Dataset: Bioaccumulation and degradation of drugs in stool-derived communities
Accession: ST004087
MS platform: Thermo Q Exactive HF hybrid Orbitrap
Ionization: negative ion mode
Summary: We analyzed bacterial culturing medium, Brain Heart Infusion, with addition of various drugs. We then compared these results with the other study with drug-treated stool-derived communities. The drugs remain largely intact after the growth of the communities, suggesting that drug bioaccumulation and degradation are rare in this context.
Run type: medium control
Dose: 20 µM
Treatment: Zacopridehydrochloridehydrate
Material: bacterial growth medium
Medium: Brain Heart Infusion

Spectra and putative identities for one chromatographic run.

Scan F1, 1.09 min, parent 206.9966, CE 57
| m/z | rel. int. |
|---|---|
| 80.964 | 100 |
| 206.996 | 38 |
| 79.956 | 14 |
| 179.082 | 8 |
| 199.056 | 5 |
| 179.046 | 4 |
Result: Likely formula C6H8O6S ([M-H]-, ion C6H7O6S-). Confidence 0.93.
Candidates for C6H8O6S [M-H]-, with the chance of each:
  13% 2-(2,5-dioxooxolan-3-yl)ethanesulfonic acid, O=C1CC(CCS(=O)(=O)O)C(=O)O1
  8% furaneol sulfate, CC1=C(OS(=O)(=O)O)C(=O)C(C)O1
  79% not listed
Peak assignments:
  80.964 = HO3S-
  206.996 = C6H7O6S- (precursor)

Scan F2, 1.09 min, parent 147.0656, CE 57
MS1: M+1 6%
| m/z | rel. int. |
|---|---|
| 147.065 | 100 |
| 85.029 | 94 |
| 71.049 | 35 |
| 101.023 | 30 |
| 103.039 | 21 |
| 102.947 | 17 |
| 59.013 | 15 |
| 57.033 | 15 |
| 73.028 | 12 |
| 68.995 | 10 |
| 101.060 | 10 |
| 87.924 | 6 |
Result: Best ion formula, uncertain: C6H11O4-. Confidence 0.88.
Peak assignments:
  57.033 = C3H5O- (C3H6O3 lost)
  59.013 = C2H3O2- (C4H8O2 lost)
  71.049 = C4H7O- (C2H4O3 lost)
  73.028 = C3H5O2- (C3H6O2 lost)
  85.029 = C4H5O2- (C2H6O2 lost)
  101.023 = C4H5O3- (C2H6O lost)
  101.060 = C5H9O2- (CH2O2 lost)
  103.039 = C4H7O3- (C2H4O lost)
  147.065 = C6H11O4- (precursor)

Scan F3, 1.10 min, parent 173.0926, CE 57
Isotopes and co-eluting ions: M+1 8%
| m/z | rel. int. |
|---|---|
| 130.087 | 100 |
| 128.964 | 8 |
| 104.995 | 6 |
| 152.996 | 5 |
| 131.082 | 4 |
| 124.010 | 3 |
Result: Likely formula C7H14N2O3 ([M-H]-, ion C7H13N2O3-). Class: Carboxylic acids and derivatives. Confidence 0.99.
Peak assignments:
  130.087 = C6H12NO2- (HNCO lost)

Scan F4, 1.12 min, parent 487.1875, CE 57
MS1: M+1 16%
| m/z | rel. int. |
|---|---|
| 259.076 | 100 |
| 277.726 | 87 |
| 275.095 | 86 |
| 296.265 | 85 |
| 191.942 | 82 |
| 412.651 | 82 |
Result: No confident match or formula.

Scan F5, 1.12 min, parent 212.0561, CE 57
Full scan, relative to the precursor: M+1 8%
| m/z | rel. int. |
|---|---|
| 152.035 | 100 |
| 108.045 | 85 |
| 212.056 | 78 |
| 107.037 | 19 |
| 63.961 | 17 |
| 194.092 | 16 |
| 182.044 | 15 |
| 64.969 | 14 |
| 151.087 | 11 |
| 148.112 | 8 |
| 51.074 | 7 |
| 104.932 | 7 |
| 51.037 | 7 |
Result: Ion formula C9H10NO5-; adduct and structure open. Confidence 0.99.
Peak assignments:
  108.045 = C6H6NO-
  152.035 = C7H6NO3- (C2H4O2 lost)
  182.044 = C8H8NO4- (CH2O lost)
  212.056 = C9H10NO5- (precursor)

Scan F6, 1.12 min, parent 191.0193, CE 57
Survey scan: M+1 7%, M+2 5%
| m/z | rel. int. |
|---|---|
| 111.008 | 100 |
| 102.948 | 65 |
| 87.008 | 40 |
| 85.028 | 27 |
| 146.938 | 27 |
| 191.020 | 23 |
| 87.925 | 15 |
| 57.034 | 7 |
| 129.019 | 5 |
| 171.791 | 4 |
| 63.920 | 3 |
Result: Putatively Citric acid (C6H8O7, [M-H]-): O=C(O)CC(O)(CC(=O)O)C(=O)O.
Peak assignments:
  57.034 = C3H5O-
  85.028 = C4H5O2-
  87.008 = C3H3O3-
  111.008 = C5H3O3- (CH4O4 lost)
  129.019 = C5H5O4- (CH2O3 lost)
  191.020 = C6H7O7- (precursor)

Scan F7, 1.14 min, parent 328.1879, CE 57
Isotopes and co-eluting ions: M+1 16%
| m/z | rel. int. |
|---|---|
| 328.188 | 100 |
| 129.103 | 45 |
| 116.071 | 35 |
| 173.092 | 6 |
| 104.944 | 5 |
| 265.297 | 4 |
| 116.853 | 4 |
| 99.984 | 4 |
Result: Ion formula C15H26N3O5-; adduct and structure open. Confidence 0.94.
Peak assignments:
  116.071 = C5H10NO2-
  129.103 = C6H13N2O-
  173.092 = C7H13N2O3-
  328.188 = C15H26N3O5- (precursor)

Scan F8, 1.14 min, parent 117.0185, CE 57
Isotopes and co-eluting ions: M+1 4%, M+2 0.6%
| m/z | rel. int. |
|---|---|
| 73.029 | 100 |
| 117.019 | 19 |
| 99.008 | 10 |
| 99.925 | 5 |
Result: Likely formula C4H6O4 ([M-H]-, ion C4H5O4-). Confidence 0.99.
Candidates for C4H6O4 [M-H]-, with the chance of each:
  36% Succinic acid, O=C(O)CCC(=O)O
  64% not listed
Peak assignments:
  73.029 = C3H5O2- (CO2 lost)
  99.008 = C4H3O3- (H2O lost)
  117.019 = C4H5O4- (precursor)

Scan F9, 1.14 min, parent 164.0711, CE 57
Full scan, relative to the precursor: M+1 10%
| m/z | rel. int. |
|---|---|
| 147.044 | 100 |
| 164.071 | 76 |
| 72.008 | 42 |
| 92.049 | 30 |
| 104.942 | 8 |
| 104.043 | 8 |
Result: Ion formula C9H10NO2-; adduct and structure open. Confidence 0.99.
Peak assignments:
  72.008 = C2H2NO2- (C7H8 lost)
  92.049 = C6H6N- (C3H4O2 lost)
  147.044 = C9H7O2- (NH3 lost)
  164.071 = C9H10NO2- (precursor)

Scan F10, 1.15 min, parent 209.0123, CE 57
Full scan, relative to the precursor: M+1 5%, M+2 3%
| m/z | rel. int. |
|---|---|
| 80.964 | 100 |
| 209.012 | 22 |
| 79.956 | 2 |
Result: Likely formula C6H10O6S ([M-H]-, ion C6H9O6S-). Confidence 1.00.
Peak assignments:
  80.964 = HO3S-
  209.012 = C6H9O6S- (precursor)

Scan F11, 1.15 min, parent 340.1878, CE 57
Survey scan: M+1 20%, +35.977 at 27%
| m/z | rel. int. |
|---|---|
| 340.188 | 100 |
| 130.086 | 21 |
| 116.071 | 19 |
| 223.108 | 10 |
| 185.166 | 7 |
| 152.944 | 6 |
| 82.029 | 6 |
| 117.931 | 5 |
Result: Likely formula C16H27N3O5 ([M-H]-, ion C16H26N3O5-). Confidence 0.91.
Candidates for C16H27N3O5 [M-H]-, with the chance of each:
  13% CCC(C)C(NC(=O)C1CCC(=O)N1)C(=O)NC(C(=O)O)C(C)C (in silico)
  4% CC(C)CC(NC(=O)C1CCC(=O)N1)C(=O)NC(C(=O)O)C(C)C (in silico)
  83% not listed
Peak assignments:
  82.029 = C4H4NO-
  116.071 = C5H10NO2-
  130.086 = C6H12NO2-
  185.166 = C10H21N2O-
  223.108 = C11H15N2O3-
  340.188 = C16H26N3O5- (precursor)

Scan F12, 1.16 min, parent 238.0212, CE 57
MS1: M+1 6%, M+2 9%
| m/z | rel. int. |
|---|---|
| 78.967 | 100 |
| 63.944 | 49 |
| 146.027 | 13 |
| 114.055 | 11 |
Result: Likely formula C7H13NO4S2 ([M-H]-, ion C7H12NO4S2-). Class: Carboxylic acids and derivatives. Confidence 0.98.
Candidates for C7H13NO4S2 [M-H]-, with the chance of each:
  8% CSSCC(NC(=O)C(C)O)C(=O)O (in silico)
  7% CSSCC(NC(C)C(=O)O)C(=O)O (in silico)
  85% not listed
Peak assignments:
  78.967 = CH3S2-
  114.055 = C5H8NO2-
  146.027 = C5H8NO2S- (C2H4O2S lost)

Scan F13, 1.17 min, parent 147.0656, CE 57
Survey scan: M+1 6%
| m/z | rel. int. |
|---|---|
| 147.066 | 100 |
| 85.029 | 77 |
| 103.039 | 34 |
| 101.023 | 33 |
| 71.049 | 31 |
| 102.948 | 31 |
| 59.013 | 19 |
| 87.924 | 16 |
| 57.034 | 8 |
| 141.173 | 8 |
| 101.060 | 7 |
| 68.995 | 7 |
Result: Best ion formula, uncertain: C6H11O4-. Confidence 0.88.
Peak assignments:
  57.034 = C3H5O- (C3H6O3 lost)
  59.013 = C2H3O2- (C4H8O2 lost)
  71.049 = C4H7O- (C2H4O3 lost)
  85.029 = C4H5O2- (C2H6O2 lost)
  101.023 = C4H5O3- (C2H6O lost)
  101.060 = C5H9O2- (CH2O2 lost)
  103.039 = C4H7O3- (C2H4O lost)
  147.066 = C6H11O4- (precursor)

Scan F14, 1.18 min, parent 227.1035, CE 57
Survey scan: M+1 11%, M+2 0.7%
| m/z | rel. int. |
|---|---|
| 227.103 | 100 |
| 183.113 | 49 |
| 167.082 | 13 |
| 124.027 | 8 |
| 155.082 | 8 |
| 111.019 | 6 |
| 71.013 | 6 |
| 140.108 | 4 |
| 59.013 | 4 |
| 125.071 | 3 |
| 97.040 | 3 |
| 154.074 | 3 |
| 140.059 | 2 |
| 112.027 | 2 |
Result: Ion formula C10H15N2O4-; adduct and structure open. Class: Carboxylic acids and derivatives. Confidence 1.00.
Peak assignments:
  59.013 = C2H3O2-
  71.013 = C3H3O2-
  97.040 = C4H5N2O-
  111.019 = C4H3N2O2-
  125.071 = C6H9N2O-
  140.108 = C8H14NO- (C2HNO3 lost)
  155.082 = C7H11N2O2- (C3H4O2 lost)
  167.082 = C8H11N2O2- (C2H4O2 lost)
  183.113 = C9H15N2O2- (CO2 lost)
  227.103 = C10H15N2O4- (precursor)

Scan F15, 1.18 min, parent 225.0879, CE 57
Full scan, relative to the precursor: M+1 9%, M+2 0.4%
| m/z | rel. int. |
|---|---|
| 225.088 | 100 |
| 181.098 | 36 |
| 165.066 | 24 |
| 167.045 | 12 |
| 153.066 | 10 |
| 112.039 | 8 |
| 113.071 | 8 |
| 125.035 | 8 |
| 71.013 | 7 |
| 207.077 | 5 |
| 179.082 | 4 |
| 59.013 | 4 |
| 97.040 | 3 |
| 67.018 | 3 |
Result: Ion formula C10H13N2O4-; adduct and structure open. Class: Carboxylic acids and derivatives. Confidence 1.00.
Peak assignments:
  59.013 = C2H3O2-
  67.018 = C4H3O-
  71.013 = C3H3O2-
  97.040 = C4H5N2O-
  112.039 = C5H6NO2-
  113.071 = C5H9N2O-
  125.035 = C5H5N2O2-
  153.066 = C7H9N2O2- (C3H4O2 lost)
  165.066 = C8H9N2O2- (C2H4O2 lost)
  167.045 = C7H7N2O3- (C3H6O lost)
  179.082 = C9H11N2O2- (CH2O2 lost)
  181.098 = C9H13N2O2- (CO2 lost)
  207.077 = C10H11N2O3- (H2O lost)
  225.088 = C10H13N2O4- (precursor)

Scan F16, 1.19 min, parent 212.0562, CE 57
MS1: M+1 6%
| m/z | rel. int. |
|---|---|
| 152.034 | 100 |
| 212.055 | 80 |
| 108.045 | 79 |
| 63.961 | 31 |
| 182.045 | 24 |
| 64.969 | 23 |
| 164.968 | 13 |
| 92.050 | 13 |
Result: Ion formula C9H10NO5-; adduct and structure open. Confidence 0.99.
Peak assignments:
  92.050 = C6H6N-
  108.045 = C6H6NO-
  152.034 = C7H6NO3- (C2H4O2 lost)
  182.045 = C8H8NO4- (CH2O lost)
  212.055 = C9H10NO5- (precursor)

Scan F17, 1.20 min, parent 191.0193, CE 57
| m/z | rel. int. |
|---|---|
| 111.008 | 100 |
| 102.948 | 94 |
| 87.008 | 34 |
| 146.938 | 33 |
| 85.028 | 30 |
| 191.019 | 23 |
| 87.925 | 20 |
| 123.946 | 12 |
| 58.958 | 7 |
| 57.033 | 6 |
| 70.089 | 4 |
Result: Citric acid, O=C(O)CC(O)(CC(=O)O)C(=O)O; C6H8O7, [M-H]-. No standard was run. Class: Carboxylic acids and derivatives. Confidence 0.93.
Candidates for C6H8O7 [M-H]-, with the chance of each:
  93% Citric acid, O=C(O)CC(O)(CC(=O)O)C(=O)O
  7% not listed
Peak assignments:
  57.033 = C3H5O-
  85.028 = C4H5O2-
  87.008 = C3H3O3-
  111.008 = C5H3O3- (CH4O4 lost)
  191.019 = C6H7O7- (precursor)

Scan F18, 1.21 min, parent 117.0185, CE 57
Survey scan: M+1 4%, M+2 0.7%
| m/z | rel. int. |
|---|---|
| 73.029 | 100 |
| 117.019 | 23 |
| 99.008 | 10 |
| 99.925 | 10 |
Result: Likely formula C4H6O4 ([M-H]-, ion C4H5O4-). Confidence 0.98.
Candidates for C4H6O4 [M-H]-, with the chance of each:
  37% Succinic acid, O=C(O)CCC(=O)O
  63% not listed
Peak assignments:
  73.029 = C3H5O2- (CO2 lost)
  99.008 = C4H3O3- (H2O lost)
  117.019 = C4H5O4- (precursor)

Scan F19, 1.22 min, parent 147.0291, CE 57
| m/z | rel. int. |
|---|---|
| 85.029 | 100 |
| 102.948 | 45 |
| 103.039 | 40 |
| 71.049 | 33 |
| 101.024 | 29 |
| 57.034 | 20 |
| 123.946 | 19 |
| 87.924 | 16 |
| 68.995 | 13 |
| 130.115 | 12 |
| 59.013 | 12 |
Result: Ion formula C5H7O5-; adduct and structure open. Confidence 1.00.
Peak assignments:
  57.034 = C3H5O- (C2H2O4 lost)
  59.013 = C2H3O2- (C3H4O3 lost)
  85.029 = C4H5O2- (CH2O3 lost)
  101.024 = C4H5O3- (CH2O2 lost)
  103.039 = C4H7O3- (CO2 lost)

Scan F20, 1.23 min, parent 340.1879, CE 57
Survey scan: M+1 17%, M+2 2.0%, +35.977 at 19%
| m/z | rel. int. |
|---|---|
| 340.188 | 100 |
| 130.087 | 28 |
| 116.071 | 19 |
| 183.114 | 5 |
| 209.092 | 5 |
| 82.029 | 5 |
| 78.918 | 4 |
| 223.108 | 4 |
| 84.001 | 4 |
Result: Likely formula C16H27N3O5 ([M-H]-, ion C16H26N3O5-). Confidence 0.92.
Candidates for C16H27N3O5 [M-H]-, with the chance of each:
  13% CCC(C)C(NC(=O)C1CCC(=O)N1)C(=O)NC(C(=O)O)C(C)C (in silico)
  4% CC(C)CC(NC(=O)C1CCC(=O)N1)C(=O)NC(C(=O)O)C(C)C (in silico)
  83% not listed
Peak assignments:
  82.029 = C4H4NO-
  116.071 = C5H10NO2-
  130.087 = C6H12NO2-
  183.114 = C9H15N2O2-
  209.092 = C10H13N2O3-
  223.108 = C11H15N2O3-
  340.188 = C16H26N3O5- (precursor)

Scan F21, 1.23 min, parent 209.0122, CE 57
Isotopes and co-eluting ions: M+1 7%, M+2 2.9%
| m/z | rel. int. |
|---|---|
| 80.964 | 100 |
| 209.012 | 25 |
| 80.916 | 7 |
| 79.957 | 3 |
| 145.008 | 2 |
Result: Likely formula C6H10O6S ([M-H]-, ion C6H9O6S-). Confidence 0.98.
Candidates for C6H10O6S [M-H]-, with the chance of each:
  8% CCOC(=O)C(=O)CCS(=O)(=O)O (in silico)
  3% 1-methoxy-1,4-dioxopentane-3-sulfonic acid, COC(=O)CC(C(C)=O)S(=O)(=O)O
  89% not listed
Peak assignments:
  80.964 = HO3S-
  209.012 = C6H9O6S- (precursor)

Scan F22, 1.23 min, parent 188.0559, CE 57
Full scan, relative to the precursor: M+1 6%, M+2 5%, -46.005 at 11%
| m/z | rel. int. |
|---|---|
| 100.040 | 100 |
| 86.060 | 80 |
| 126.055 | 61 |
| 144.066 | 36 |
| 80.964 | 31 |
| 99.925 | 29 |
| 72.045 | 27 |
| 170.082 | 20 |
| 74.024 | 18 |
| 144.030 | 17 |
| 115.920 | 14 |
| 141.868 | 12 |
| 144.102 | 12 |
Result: Ion formula C7H10NO5-; adduct and structure open. Class: Carboxylic acids and derivatives. Confidence 1.00.
Peak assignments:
  72.045 = C3H6NO-
  74.024 = C2H4NO2-
  86.060 = C4H8NO-
  100.040 = C4H6NO2- (C3H4O3 lost)
  126.055 = C6H8NO2- (CH2O3 lost)
  144.030 = C5H6NO4- (C2H4O lost)
  144.066 = C6H10NO3- (CO2 lost)

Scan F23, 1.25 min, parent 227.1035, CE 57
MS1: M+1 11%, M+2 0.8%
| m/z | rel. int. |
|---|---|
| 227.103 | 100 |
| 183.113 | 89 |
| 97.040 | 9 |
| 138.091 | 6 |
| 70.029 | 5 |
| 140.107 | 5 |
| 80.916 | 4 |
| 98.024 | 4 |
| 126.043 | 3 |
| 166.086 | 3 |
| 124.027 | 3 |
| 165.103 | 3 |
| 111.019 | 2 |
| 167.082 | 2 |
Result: Ion formula C10H15N2O4-; adduct and structure open. Class: Carboxylic acids and derivatives. Possibly formed in the source. Confidence 1.00.
Peak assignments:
  70.029 = C3H4NO-
  97.040 = C4H5N2O-
  98.024 = C4H4NO2-
  138.091 = C8H12NO- (C2H3NO3 lost)
  140.107 = C8H14NO- (C2HNO3 lost)
  183.113 = C9H15N2O2- (CO2 lost)
  227.103 = C10H15N2O4- (precursor)

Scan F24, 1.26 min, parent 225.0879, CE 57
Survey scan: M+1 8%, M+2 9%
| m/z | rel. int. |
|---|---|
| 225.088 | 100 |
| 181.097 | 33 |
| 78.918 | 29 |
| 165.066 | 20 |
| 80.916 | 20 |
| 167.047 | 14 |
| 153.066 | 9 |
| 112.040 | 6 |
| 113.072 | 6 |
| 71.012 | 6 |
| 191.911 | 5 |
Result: Ion formula C10H13N2O4-; adduct and structure open. Class: Carboxylic acids and derivatives. Confidence 1.00.
Peak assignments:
  71.012 = C3H3O2-
  112.040 = C5H6NO2-
  113.072 = C5H9N2O-
  153.066 = C7H9N2O2- (C3H4O2 lost)
  165.066 = C8H9N2O2- (C2H4O2 lost)
  167.047 = C7H7N2O3- (C3H6O lost)
  181.097 = C9H13N2O2- (CO2 lost)
  225.088 = C10H13N2O4- (precursor)

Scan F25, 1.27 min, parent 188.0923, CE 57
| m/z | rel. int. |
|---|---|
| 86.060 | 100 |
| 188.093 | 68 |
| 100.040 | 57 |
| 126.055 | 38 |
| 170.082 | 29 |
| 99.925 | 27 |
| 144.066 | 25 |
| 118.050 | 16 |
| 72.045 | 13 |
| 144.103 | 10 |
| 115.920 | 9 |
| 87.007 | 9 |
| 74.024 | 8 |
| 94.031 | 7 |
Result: Likely formula C8H15NO4 ([M-H]-, ion C8H14NO4-). Confidence 0.97.
Candidates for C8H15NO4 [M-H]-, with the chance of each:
  19% 2 -(Butylamido)-4-hydroxybutanoic acid, CCCC(=O)NC(CCO)C(=O)O
  3% 4-hydroxy-2-(2-methylpropanoylamino)butanoic acid, CC(C)C(=O)NC(CCO)C(=O)O (in silico)
  78% not listed
Peak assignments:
  72.045 = C3H6NO-
  74.024 = C2H4NO2-
  86.060 = C4H8NO-
  87.007 = C3H3O3-
  100.040 = C4H6NO2- (C4H8O2 lost)
  118.050 = C4H8NO3- (C4H6O lost)
  126.055 = C6H8NO2- (C2H6O2 lost)
  144.066 = C6H10NO3- (C2H4O lost)
  144.103 = C7H14NO2- (CO2 lost)
  170.082 = C8H12NO3- (H2O lost)
  188.093 = C8H14NO4- (precursor)

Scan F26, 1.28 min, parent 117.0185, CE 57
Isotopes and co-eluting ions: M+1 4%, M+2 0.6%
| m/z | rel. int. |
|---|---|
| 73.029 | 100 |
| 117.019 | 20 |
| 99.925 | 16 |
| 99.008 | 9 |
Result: Likely formula C4H6O4 ([M-H]-, ion C4H5O4-). Confidence 0.99.
Candidates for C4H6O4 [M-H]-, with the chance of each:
  38% Succinic acid, O=C(O)CCC(=O)O
  62% not listed
Peak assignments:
  73.029 = C3H5O2- (CO2 lost)
  99.008 = C4H3O3- (H2O lost)
  117.019 = C4H5O4- (precursor)

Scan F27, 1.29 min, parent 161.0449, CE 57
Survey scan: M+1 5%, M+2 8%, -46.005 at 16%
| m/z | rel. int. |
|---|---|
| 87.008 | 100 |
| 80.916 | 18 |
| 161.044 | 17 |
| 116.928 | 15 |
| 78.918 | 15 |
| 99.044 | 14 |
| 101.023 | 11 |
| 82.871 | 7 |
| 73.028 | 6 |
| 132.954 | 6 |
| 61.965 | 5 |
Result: Ion formula C6H9O5-; adduct and structure open. Confidence 1.00.
Peak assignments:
  73.028 = C3H5O2- (C3H4O3 lost)
  87.008 = C3H3O3- (C3H6O2 lost)
  99.044 = C5H7O2- (CH2O3 lost)
  101.023 = C4H5O3- (C2H4O2 lost)
  161.044 = C6H9O5- (precursor)

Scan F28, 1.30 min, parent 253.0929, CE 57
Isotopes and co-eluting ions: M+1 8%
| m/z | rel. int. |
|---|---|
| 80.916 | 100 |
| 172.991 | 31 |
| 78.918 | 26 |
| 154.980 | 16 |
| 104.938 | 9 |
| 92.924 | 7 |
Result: Not annotated.

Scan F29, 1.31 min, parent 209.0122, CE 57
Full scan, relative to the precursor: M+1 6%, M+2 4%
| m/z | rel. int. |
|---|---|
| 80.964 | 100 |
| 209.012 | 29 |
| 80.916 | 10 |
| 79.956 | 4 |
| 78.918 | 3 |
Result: Likely formula C6H10O6S ([M-H]-, ion C6H9O6S-). Confidence 0.98.
Candidates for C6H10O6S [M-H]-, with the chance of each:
  8% CCOC(=O)C(=O)CCS(=O)(=O)O (in silico)
  3% 1-methoxy-1,4-dioxopentane-3-sulfonic acid, COC(=O)CC(C(C)=O)S(=O)(=O)O
  89% not listed
Peak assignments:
  80.964 = HO3S-
  209.012 = C6H9O6S- (precursor)

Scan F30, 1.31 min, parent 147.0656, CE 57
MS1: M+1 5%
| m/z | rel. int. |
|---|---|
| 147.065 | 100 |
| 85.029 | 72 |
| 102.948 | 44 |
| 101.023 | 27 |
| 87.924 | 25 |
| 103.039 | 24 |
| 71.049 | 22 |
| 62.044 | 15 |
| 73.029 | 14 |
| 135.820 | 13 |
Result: Ion formula C6H11O4-; adduct and structure open. Confidence 1.00.
Peak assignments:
  71.049 = C4H7O- (C2H4O3 lost)
  73.029 = C3H5O2- (C3H6O2 lost)
  85.029 = C4H5O2- (C2H6O2 lost)
  101.023 = C4H5O3- (C2H6O lost)
  103.039 = C4H7O3- (C2H4O lost)
  147.065 = C6H11O4- (precursor)
